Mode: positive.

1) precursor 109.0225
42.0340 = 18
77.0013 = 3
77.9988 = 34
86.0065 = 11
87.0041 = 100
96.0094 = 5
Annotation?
No confident match or formula. It comes off at 268 s. Energy setting: 30.

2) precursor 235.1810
86.0966 = 100 (C5H12N+)
87.1004 = 6
148.8762 = 5
166.8952 = 5
235.1812 = 6 (C14H23N2O+ precursor)
What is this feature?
Likely formula C14H22N2O ([M+H]+, ion C14H23N2O+). It comes off at 277 s. Energy setting: 30.

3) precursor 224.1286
58.0652 = 27 (C3H8N+)
60.0809 = 15 (C3H10N+)
79.0543 = 17 (C6H7+)
93.0700 = 43 (C7H9+)
121.0650 = 40 (C8H9O+)
137.9641 = 7
155.9750 = 27
156.9833 = 14
165.0549 = 91 (C9H9O3+ loss of C3H9N)
166.0580 = 7
177.9567 = 26
178.9911 = 17
200.9727 = 27
224.1285 = 100 (C12H18NO3+ precursor)
What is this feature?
Composition C12H18NO3+; not identified further. It comes off at 284 s. Energy setting: 30.

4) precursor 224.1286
58.0652 = 30 (C3H8N+)
60.0808 = 17 (C3H10N+)
79.0544 = 12 (C6H7+)
93.0699 = 46 (C7H9+)
121.0649 = 41 (C8H9O+)
155.9751 = 28
156.9835 = 15
165.0548 = 91 (C9H9O3+ loss of C3H9N)
177.1271 = 10
177.9567 = 24
178.1310 = 52
178.9911 = 13
200.9727 = 21
224.1283 = 100 (C12H18NO3+ precursor)
Which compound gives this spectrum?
Composition C12H18NO3+; not identified further. It comes off at 271 s. Energy setting: 30.

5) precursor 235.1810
86.0965 = 100 (C5H12N+)
111.1216 = 6
212.9097 = 6
225.1892 = 7
235.1790 = 11 (C14H23N2O+ precursor)
Which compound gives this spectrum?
Likely formula C14H22N2O ([M+H]+, ion C14H23N2O+). It comes off at 286 s. Energy setting: 30.

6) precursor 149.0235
121.0286 = 14 (C7H5O2+ loss of CO)
121.0386 = 3
126.9722 = 8
149.0235 = 100 (C8H5O3+ precursor)
Best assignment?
Composition C8H5O3+; not identified further. It comes off at 274 s. Energy setting: 30.

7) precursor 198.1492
54.8927 = 32
74.0967 = 100 (C4H12N+)
91.0549 = 31 (C7H7+)
100.0759 = 45 (C5H10NO+ loss of C6H10O)
135.1167 = 48 (C10H15+ loss of CH5NO2)
Identity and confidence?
Composition C11H20NO2+; not identified further. It comes off at 277 s. Energy setting: 30.

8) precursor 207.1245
83.0606 = 21 (C4H7N2+)
115.9646 = 16
124.0872 = 20 (C6H10N3+ loss of C4H5NO)
148.0880 = 15 (C8H10N3+ loss of C2H5NO)
154.1823 = 10
165.1138 = 100 (C8H13N4+ loss of C2H2O)
166.0983 = 29 (C8H12N3O+ loss of C2H3N)
207.1241 = 13 (C10H15N4O+ precursor)
What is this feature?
Composition C10H15N4O+; not identified further. It comes off at 273 s. Energy setting: 30.

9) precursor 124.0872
42.0340 = 36 (C2H4N+ loss of C4H6N2)
59.0493 = 2
81.0700 = 1
83.0605 = 3 (C4H7N2+ loss of C2H3N)
96.0449 = 1
100.0247 = 1
124.0871 = 100 (C6H10N3+ precursor)
What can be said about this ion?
Composition C6H10N3+; not identified further. It comes off at 273 s. Energy setting: 30.

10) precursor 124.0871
42.0340 = 35 (C2H4N+ loss of C4H6N2)
59.0492 = 2
81.0699 = 1
83.0605 = 4 (C4H7N2+ loss of C2H3N)
84.0445 = 1
96.0447 = 2
100.0245 = 1
107.0606 = 1
124.0871 = 100 (C6H10N3+ precursor)
Which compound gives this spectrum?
Composition C6H10N3+; not identified further. It comes off at 265 s. Energy setting: 30.

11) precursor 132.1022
42.0340 = 7 (C2H4N+ loss of C4H10O2)
44.0496 = 4 (C2H6N+ loss of C4H8O2)
69.0704 = 3
86.0966 = 100 (C5H12N+ loss of CH2O2)
87.1002 = 3
88.0045 = 19
89.0019 = 6
97.0102 = 4
100.0140 = 3
111.0204 = 3
115.9650 = 3
132.1021 = 6 (C6H14NO2+ precursor)
Annotation?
Likely formula C6H13NO2 ([M+H]+, ion C6H14NO2+). Class: Carboxylic acids and derivatives. It comes off at 267 s. Energy setting: 30.
Candidates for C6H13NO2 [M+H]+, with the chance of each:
- Leucine, CC(C)CC(N)C(=O)O (0.13)
- Isoleucine, CCC(C)C(N)C(=O)O (0.06)
- Norleucine, CCCCC(N)C(=O)O (0.04)
- none of these (0.77)

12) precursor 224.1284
58.0652 = 28 (C3H8N+)
60.0809 = 16 (C3H10N+)
79.0543 = 15 (C6H7+)
93.0699 = 46 (C7H9+)
121.0649 = 38 (C8H9O+)
155.9750 = 29
156.9832 = 16
165.0548 = 91 (C9H9O3+ loss of C3H9N)
166.0581 = 8
174.9934 = 7
177.9566 = 26
178.9911 = 14
200.9728 = 22
224.1284 = 100 (C12H18NO3+ precursor)
Annotation?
Composition C12H18NO3+; not identified further. It comes off at 263 s. Energy setting: 30.

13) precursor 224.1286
58.0652 = 27 (C3H8N+)
60.0809 = 14 (C3H10N+)
79.0544 = 13 (C6H7+)
93.0700 = 42 (C7H9+)
121.0650 = 37 (C8H9O+)
155.9751 = 24
156.9836 = 14
165.0550 = 87 (C9H9O3+ loss of C3H9N)
166.0581 = 8
177.9568 = 24
178.9912 = 13
180.0001 = 6
200.9728 = 21
224.1285 = 100 (C12H18NO3+ precursor)
Identity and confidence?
Composition C12H18NO3+; not identified further. It comes off at 267 s. Energy setting: 30.

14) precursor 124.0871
42.0340 = 37 (C2H4N+ loss of C4H6N2)
59.0492 = 2
81.0700 = 1
83.0605 = 3 (C4H7N2+ loss of C2H3N)
96.0446 = 1
100.0245 = 1
124.0871 = 100 (C6H10N3+ precursor)
Which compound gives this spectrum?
Likely formula C6H9N3 ([M+H]+, ion C6H10N3+). It comes off at 282 s. Energy setting: 30.
Candidates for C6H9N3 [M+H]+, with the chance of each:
- 2,4,6-trimethyl-1,3,5-triazine, Cc1nc(C)nc(C)n1 (0.26)
- 3,3'-Iminobispropanenitrile, N#CCCNCCC#N (0.10)
- 2,5-dimethylpyrimidin-4-amine, Cc1ncc(C)c(N)n1 (0.03)
- none of these (0.61)

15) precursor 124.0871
42.0340 = 37 (C2H4N+ loss of C4H6N2)
59.0493 = 2
81.0702 = 1
83.0605 = 4 (C4H7N2+ loss of C2H3N)
96.0446 = 1
100.0243 = 1
124.0871 = 100 (C6H10N3+ precursor)
Identity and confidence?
Composition C6H10N3+; not identified further. It comes off at 286 s. Energy setting: 30.

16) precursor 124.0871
42.0339 = 38 (C2H4N+ loss of C4H6N2)
59.0492 = 2
81.0700 = 1
83.0605 = 3 (C4H7N2+ loss of C2H3N)
96.0445 = 1
100.0246 = 1
124.0871 = 100 (C6H10N3+ precursor)
Identity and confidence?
Likely formula C6H9N3 ([M+H]+, ion C6H10N3+). It comes off at 269 s. Energy setting: 30.
Candidates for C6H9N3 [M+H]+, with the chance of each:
- 2,4,6-trimethyl-1,3,5-triazine, Cc1nc(C)nc(C)n1 (0.43)
- 3,3'-Iminobispropanenitrile, N#CCCNCCC#N (0.10)
- 2,5-dimethylpyrimidin-4-amine, Cc1ncc(C)c(N)n1 (0.03)
- none of these (0.44)

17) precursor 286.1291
76.9380 = 5
102.9732 = 5
110.0603 = 6 (C6H8NO+)
136.0380 = 6
150.0188 = 16 (C7H4NO3+)
154.0502 = 8 (C7H8NO3+)
168.0293 = 100 (C7H6NO4+)
196.0606 = 58 (C9H10NO4+ loss of C4H10O2)
226.0717 = 9 (C10H12NO5+ loss of C3H8O)
Annotation?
Likely formula C13H19NO6 ([M+H]+, ion C13H20NO6+). It comes off at 279 s. Energy setting: 30.

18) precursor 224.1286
58.0652 = 27 (C3H8N+)
60.0809 = 17 (C3H10N+)
79.0543 = 14 (C6H7+)
93.0700 = 46 (C7H9+)
121.0650 = 39 (C8H9O+)
155.9751 = 26
156.9835 = 16
165.0549 = 87 (C9H9O3+ loss of C3H9N)
166.0587 = 7
177.9566 = 23
178.9909 = 15
179.9988 = 6
200.9727 = 25
224.1284 = 100 (C12H18NO3+ precursor)
Best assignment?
Composition C12H18NO3+; not identified further. It comes off at 275 s. Energy setting: 30.

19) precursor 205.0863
113.9637 = 30
114.9714 = 29
116.0526 = 29
149.0239 = 100 (C8H5O3+ loss of C4H8)
What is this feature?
Composition C12H13O3+; not identified further. It comes off at 287 s. Energy setting: 30.
Candidates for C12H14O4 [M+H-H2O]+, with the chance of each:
- Monobutyl phthalate, CCCCOC(=O)c1ccccc1C(=O)O (0.12)
- none of these (0.88)

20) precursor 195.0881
45.0337 = 15 (C2H5O+)
58.0652 = 31 (C3H8N+)
89.0598 = 15
135.0444 = 96
136.0477 = 12
153.0776 = 100 (C6H9N4O+ loss of C2H2O)
Which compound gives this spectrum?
Composition C8H11N4O2+; not identified further. It comes off at 267 s. Energy setting: 30.

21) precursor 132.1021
42.0340 = 6 (C2H4N+ loss of C4H10O2)
45.8997 = 2
52.0664 = 2
69.0701 = 3
79.9969 = 3
86.0965 = 100 (C5H12N+ loss of CH2O2)
88.0043 = 21
89.0021 = 10
97.0097 = 8
98.0071 = 4
111.0205 = 15
112.0179 = 6
132.1021 = 5 (C6H14NO2+ precursor)
What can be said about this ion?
Likely formula C6H13NO2 ([M+H]+, ion C6H14NO2+). Class: Carboxylic acids and derivatives. It comes off at 284 s. Energy setting: 30.
Candidates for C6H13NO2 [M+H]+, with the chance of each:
- Leucine, CC(C)CC(N)C(=O)O (0.13)
- Isoleucine, CCC(C)C(N)C(=O)O (0.06)
- Norleucine, CCCCC(N)C(=O)O (0.04)
- none of these (0.77)

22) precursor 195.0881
45.0337 = 17 (C2H5O+)
58.0653 = 43 (C3H8N+)
62.0793 = 6
67.0292 = 15 (C3H3N2+)
83.9162 = 8
113.9411 = 12
126.9722 = 11
131.9515 = 11
135.0445 = 90
136.0479 = 20
153.0772 = 100 (C6H9N4O+ loss of C2H2O)
What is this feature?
Composition C8H11N4O2+; not identified further. It comes off at 284 s. Energy setting: 30.

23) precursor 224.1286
58.0652 = 26 (C3H8N+)
60.0809 = 15 (C3H10N+)
79.0543 = 13 (C6H7+)
93.0700 = 46 (C7H9+)
121.0649 = 40 (C8H9O+)
155.9750 = 25
156.9837 = 13
165.0549 = 95 (C9H9O3+ loss of C3H9N)
166.0579 = 7
177.9566 = 23
178.9911 = 19
179.9988 = 6
200.9727 = 24
224.1284 = 100 (C12H18NO3+ precursor)
What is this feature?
Composition C12H18NO3+; not identified further. It comes off at 280 s. Energy setting: 30.

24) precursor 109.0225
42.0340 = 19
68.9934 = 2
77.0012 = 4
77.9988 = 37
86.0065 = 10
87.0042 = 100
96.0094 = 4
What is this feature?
Unknown. It comes off at 281 s. Energy setting: 30.

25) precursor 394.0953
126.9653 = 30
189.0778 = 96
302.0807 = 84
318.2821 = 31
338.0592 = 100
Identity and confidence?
No confident match or formula. It comes off at 268 s. Energy setting: 30.

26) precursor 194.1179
45.0336 = 3 (C2H5O+)
58.0652 = 25 (C3H8N+)
59.0730 = 2
67.0294 = 4
89.0598 = 4
135.0443 = 61 (C8H7O2+ loss of C3H9N)
136.0480 = 5
153.0774 = 36
176.0711 = 6
194.1178 = 100 (C11H16NO2+ precursor)
Identity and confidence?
Composition C11H16NO2+; not identified further. It comes off at 271 s. Energy setting: 30.
Candidates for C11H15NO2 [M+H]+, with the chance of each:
- 1,3-Benzodioxolylbutanamine, CCC(N)Cc1ccc2c(c1)OCO2 (0.20)
- none of these (0.80)

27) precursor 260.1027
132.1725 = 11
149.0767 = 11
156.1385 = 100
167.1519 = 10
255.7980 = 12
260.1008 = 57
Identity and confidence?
No confident match or formula. It comes off at 281 s. Energy setting: 30.

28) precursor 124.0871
42.0340 = 35 (C2H4N+ loss of C4H6N2)
59.0493 = 2
81.0702 = 1
83.0606 = 3 (C4H7N2+ loss of C2H3N)
96.0446 = 1
124.0871 = 100 (C6H10N3+ precursor)
What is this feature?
Composition C6H10N3+; not identified further. It comes off at 278 s. Energy setting: 30.

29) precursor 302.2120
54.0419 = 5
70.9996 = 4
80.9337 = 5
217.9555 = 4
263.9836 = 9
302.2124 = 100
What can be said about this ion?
Unknown. It comes off at 264 s. Energy setting: 30.

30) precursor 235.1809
54.8931 = 6
86.0966 = 100 (C5H12N+)
186.1854 = 9
235.1780 = 10
Identity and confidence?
Likely formula C14H22N2O ([M+H]+, ion C14H23N2O+). It comes off at 282 s. Energy setting: 30.

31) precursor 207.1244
83.0606 = 18 (C4H7N2+)
90.0352 = 11
124.0874 = 25 (C6H10N3+ loss of C4H5NO)
148.0878 = 30 (C8H10N3+ loss of C2H5NO)
149.0603 = 30
165.1140 = 100 (C8H13N4+ loss of C2H2O)
166.0982 = 34 (C8H12N3O+ loss of C2H3N)
What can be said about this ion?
Composition C10H15N4O+; not identified further. It comes off at 282 s. Energy setting: 30.

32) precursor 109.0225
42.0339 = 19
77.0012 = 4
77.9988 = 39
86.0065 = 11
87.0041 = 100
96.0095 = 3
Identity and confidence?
Unassigned. It comes off at 277 s. Energy setting: 30.

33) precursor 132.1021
42.0339 = 7 (C2H4N+ loss of C4H10O2)
78.9992 = 5
86.0965 = 100 (C5H12N+ loss of CH2O2)
87.0997 = 3
88.0046 = 17
89.0021 = 10
97.0098 = 7
98.0074 = 3
101.0108 = 3
111.0205 = 11
112.0179 = 3
132.1021 = 3 (C6H14NO2+ precursor)
Identity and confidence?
Likely formula C6H13NO2 ([M+H]+, ion C6H14NO2+). It comes off at 276 s. Energy setting: 30.
Candidates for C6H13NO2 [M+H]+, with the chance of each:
- Leucine, CC(C)CC(N)C(=O)O (0.13)
- Isoleucine, CCC(C)C(N)C(=O)O (0.06)
- Norleucine, CCCCC(N)C(=O)O (0.04)
- none of these (0.77)

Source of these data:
Mass spectrometer: Thermo Orbitrap Exploris 120
Group: psychrophile
Method: positive ion mode
Material: sterilized milk culture
Treatment: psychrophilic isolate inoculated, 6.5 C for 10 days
Strain: isolate B61
Sample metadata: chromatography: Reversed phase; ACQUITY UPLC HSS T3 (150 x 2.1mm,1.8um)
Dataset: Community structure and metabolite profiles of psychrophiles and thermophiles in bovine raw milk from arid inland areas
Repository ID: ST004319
